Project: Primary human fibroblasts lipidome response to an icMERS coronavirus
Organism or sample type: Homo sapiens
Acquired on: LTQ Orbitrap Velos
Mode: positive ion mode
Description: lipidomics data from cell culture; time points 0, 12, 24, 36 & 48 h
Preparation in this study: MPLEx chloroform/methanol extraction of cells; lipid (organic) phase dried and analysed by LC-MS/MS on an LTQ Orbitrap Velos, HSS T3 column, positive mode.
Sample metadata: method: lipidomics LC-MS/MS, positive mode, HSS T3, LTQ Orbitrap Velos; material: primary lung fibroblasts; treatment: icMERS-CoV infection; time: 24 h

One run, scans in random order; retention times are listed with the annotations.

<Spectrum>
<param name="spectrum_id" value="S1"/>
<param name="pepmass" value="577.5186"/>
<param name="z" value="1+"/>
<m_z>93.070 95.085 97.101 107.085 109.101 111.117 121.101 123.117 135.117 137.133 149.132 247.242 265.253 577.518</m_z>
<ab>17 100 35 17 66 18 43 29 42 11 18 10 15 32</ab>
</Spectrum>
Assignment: The ion is C37H69O4+. Likely class: Glycerolipids. tR 3416 s.
Annotated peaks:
  m/z 577.518 C37H69O4+ (precursor)
  m/z 265.253 C18H33O+
  m/z 247.242 C18H31+
  m/z 149.132 C11H17+
  m/z 137.133 C10H17+
  m/z 135.117 C10H15+
  m/z 123.117 C9H15+
  m/z 121.101 C9H13+
  m/z 111.117 C8H15+
  m/z 109.101 C8H13+
  m/z 107.085 C8H11+
  m/z 97.101 C7H13+
  m/z 95.085 C7H11+
  m/z 93.070 C7H9+

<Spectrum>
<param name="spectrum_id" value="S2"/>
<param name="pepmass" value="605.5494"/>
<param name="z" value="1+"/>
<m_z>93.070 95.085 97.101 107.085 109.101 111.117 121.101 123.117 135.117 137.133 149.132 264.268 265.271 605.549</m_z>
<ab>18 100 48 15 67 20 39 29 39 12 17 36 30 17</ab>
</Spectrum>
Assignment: Ion C39H73O4+, likely [M+H-H2O]+ of C39H74O5; structure open. Likely class: Glycerolipids. tR 3833 s.
Annotated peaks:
  m/z 605.549 C39H73O4+ (precursor)
  m/z 149.132 C11H17+
  m/z 137.133 C10H17+
  m/z 135.117 C10H15+
  m/z 123.117 C9H15+
  m/z 121.101 C9H13+
  m/z 111.117 C8H15+
  m/z 109.101 C8H13+
  m/z 107.085 C8H11+
  m/z 97.101 C7H13+
  m/z 95.085 C7H11+
  m/z 93.070 C7H9+

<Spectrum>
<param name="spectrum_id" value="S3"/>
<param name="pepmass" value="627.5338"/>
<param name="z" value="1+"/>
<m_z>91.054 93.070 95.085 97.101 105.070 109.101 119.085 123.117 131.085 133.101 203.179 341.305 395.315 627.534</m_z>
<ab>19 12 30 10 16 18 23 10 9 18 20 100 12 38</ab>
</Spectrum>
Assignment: Ion C41H71O4+, likely [M+H-H2O]+ of C41H72O5; structure open. Likely class: Glycerolipids. tR 3452 s.
Annotated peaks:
  m/z 627.534 C41H71O4+ (precursor)
  m/z 395.315 C24H43O4+
  m/z 341.305 C21H41O3+
  m/z 203.179 C15H23+
  m/z 133.101 C10H13+
  m/z 131.085 C10H11+
  m/z 123.117 C9H15+
  m/z 119.085 C9H11+
  m/z 109.101 C8H13+
  m/z 105.070 C8H9+
  m/z 97.101 C7H13+
  m/z 95.085 C7H11+
  m/z 93.070 C7H9+
  m/z 91.054 C7H7+

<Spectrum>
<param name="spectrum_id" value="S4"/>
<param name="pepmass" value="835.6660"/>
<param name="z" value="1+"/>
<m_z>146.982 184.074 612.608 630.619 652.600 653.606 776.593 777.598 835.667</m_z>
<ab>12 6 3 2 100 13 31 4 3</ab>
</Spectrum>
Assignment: Ion C47H93N2NaO6P+, likely [M+Na]+ of C47H93N2O6P; structure open. Likely class: Sphingolipids. tR 3889 s.
Annotated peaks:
  m/z 835.667 C47H93N2NaO6P+ (precursor)
  m/z 776.593 C44H84NNaO6P+ (C3H9N lost)
  m/z 146.982 C2H5NaO4P+

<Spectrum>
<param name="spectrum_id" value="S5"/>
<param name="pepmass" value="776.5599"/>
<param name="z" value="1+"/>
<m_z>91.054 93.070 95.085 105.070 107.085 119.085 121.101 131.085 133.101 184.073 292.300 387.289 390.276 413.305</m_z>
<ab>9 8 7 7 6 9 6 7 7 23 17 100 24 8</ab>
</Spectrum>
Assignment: The ion is C45H79NO7P+. Likely class: Glycerophospholipids. tR 3466 s.
Annotated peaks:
  m/z 413.305 C27H41O3+
  m/z 390.276 C20H41NO4P+
  m/z 387.289 C25H39O3+
  m/z 292.300 C20H38N+
  m/z 184.073 C5H15NO4P+
  m/z 133.101 C10H13+
  m/z 131.085 C10H11+
  m/z 121.101 C9H13+
  m/z 119.085 C9H11+
  m/z 107.085 C8H11+
  m/z 105.070 C8H9+
  m/z 95.085 C7H11+
  m/z 93.070 C7H9+
  m/z 91.054 C7H7+

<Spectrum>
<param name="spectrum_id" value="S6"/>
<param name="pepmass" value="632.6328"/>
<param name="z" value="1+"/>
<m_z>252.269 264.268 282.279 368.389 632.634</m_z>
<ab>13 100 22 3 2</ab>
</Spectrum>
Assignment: ceramide; Cer 18:1;O2/24:0; C42H83NO3; [M+H-H2O]+. tR 3827 s.
Annotated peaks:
  m/z 632.634 C42H82NO2+ (precursor)
  m/z 282.279 C18H36NO+
  m/z 264.268 C18H34N+
  m/z 252.269 C17H34N+

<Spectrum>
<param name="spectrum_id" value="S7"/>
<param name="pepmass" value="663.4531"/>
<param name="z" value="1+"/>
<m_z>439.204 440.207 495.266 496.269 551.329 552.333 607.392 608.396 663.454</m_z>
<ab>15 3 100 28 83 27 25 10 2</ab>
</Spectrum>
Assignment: Neutral formula C42H63O4P ([M+H]+); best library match Tris(2,4-di-tert-butylphenyl)phosphate, SMILES c1cc(C(C)(C)C)cc(C(C)(C)C)c1OP(=O)(Oc1ccc(C(C)(C)C)cc1C(C)(C)C)Oc1ccc(C(C)(C)C)cc1C(C)(C)C. tR 3548 s.
Annotated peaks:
  m/z 663.454 C42H64O4P+ (precursor)
  m/z 607.392 C38H56O4P+ (C4H8 lost)
  m/z 551.329 C34H48O4P+
  m/z 495.266 C30H40O4P+
  m/z 439.204 C26H32O4P+

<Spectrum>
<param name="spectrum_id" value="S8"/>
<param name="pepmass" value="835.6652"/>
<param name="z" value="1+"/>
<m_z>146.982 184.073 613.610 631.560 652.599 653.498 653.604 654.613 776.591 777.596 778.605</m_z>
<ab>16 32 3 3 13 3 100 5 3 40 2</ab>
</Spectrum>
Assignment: [M+Na]+ of SM 42:2;O2, C47H93N2O6P. tR 3859 s.
Annotated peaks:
  m/z 654.613 C42H81NNaO2+
  m/z 652.599 C42H79NNaO2+
  m/z 146.982 C2H5NaO4P+

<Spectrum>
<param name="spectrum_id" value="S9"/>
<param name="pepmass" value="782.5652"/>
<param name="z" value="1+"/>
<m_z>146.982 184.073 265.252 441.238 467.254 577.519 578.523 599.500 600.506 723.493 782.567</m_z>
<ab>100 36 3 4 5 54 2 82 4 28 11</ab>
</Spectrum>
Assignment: [M+Na]+ of PC 34:1, C42H82NO8P. tR 3452 s.
Annotated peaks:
  m/z 782.567 C42H82NNaO8P+ (precursor)
  m/z 723.493 C39H73NaO8P+ (C3H9N lost)
  m/z 467.254 C23H41NaO6P+
  m/z 146.982 C2H5NaO4P+

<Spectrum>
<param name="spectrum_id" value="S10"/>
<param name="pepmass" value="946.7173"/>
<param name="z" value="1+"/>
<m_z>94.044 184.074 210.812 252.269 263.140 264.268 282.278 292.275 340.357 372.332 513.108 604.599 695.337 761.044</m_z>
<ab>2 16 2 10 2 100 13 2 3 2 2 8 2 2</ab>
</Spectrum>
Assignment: Ion C52H100NO13+, likely [M+H]+ of C52H99NO13; structure open. Likely class: Sphingolipids. tR 3629 s.
Annotated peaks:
  m/z 282.278 C18H36NO+
  m/z 264.268 C18H34N+
  m/z 252.269 C17H34N+
  m/z 184.074 C9H12O4+•

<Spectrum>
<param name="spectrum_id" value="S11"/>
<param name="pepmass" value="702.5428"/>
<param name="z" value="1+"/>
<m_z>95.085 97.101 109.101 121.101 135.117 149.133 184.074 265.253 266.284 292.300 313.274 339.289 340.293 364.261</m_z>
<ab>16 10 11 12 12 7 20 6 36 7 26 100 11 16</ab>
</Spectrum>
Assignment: Ion C39H77NO7P+, likely [M+H]+ of C39H76NO7P; structure open. Likely class: Glycerophospholipids. tR 3516 s.
Annotated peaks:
  m/z 364.261 C18H39NO4P+
  m/z 339.289 C21H39O3+
  m/z 313.274 C19H37O3+
  m/z 292.300 C20H38N+
  m/z 266.284 C18H36N+
  m/z 265.253 C18H33O+
  m/z 184.074 C5H15NO4P+
  m/z 149.133 C11H17+
  m/z 135.117 C10H15+
  m/z 121.101 C9H13+
  m/z 109.101 C8H13+
  m/z 97.101 C7H13+
  m/z 95.085 C7H11+

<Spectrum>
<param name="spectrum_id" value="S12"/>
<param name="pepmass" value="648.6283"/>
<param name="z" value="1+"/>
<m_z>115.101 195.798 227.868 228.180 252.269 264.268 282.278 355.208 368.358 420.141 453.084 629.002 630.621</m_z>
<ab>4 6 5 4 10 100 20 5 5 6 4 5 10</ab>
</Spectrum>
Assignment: [M+H]+ of Cer 18:1;O2/24:1, C42H81NO3 (rule-based lipid annotation). Double-bond positions are not determined. tR 3845 s.
Annotated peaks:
  m/z 282.278 C18H36NO+
  m/z 264.268 C18H34N+
  m/z 252.269 C17H34N+

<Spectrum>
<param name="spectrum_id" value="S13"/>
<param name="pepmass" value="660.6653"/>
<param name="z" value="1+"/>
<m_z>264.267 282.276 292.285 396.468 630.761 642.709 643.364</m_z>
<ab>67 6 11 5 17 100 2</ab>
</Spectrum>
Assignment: Fragments are those of a ceramide. Mass fits Cer 18:1;O2/26:0, C44H87NO3, as [M+H-H2O]+. tR 4039 s.

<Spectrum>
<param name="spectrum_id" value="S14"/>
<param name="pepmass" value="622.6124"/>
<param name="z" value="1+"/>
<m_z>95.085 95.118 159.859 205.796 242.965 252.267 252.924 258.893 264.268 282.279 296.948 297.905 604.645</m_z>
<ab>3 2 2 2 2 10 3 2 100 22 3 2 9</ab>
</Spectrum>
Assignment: Level 3: Cer 18:1;O2/22:0 | C40H79NO3 | [M+H]+. tR 3847 s.
Annotated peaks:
  m/z 282.279 C18H36NO+
  m/z 264.268 C18H34N+

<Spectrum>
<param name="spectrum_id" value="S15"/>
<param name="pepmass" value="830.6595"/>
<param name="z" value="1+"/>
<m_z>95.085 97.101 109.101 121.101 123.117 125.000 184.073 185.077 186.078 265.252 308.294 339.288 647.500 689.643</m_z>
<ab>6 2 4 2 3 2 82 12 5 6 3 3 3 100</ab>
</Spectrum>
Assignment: The ion is C47H93NO8P+. Likely class: Glycerophospholipids. tR 4040 s.
Annotated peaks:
  m/z 689.643 C45H85O4+
  m/z 265.252 C18H33O+
  m/z 184.073 C5H15NO4P+
  m/z 109.101 C8H13+
  m/z 95.085 C7H11+

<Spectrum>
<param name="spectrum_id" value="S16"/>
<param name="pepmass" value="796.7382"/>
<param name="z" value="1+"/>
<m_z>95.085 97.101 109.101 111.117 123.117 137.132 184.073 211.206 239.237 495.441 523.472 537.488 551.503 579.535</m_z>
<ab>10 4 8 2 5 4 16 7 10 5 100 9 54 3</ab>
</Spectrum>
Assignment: triacylglycerol; TG 46:0; C49H94O6; [M+NH4]+. tR 4242 s.
Annotated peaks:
  m/z 551.503 C35H67O4+
  m/z 537.488 C34H65O4+
  m/z 523.472 C33H63O4+
  m/z 495.441 C31H59O4+
  m/z 239.237 C16H31O+
  m/z 211.206 C14H27O+
  m/z 123.117 C9H15+
  m/z 109.101 C8H13+
  m/z 95.085 C7H11+

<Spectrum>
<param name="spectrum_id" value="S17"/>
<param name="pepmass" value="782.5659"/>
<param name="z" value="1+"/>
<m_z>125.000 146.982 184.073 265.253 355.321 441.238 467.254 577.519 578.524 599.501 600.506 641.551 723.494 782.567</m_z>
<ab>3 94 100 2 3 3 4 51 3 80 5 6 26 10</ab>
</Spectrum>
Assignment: The ion is C42H82NNaO8P+. Likely class: Glycerophospholipids. tR 3514 s.
Annotated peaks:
  m/z 782.567 C42H82NNaO8P+ (precursor)
  m/z 723.494 C39H73NaO8P+ (C3H9N lost)
  m/z 577.519 C37H69O4+
  m/z 467.254 C23H41NaO6P+
  m/z 146.982 C2H5NaO4P+
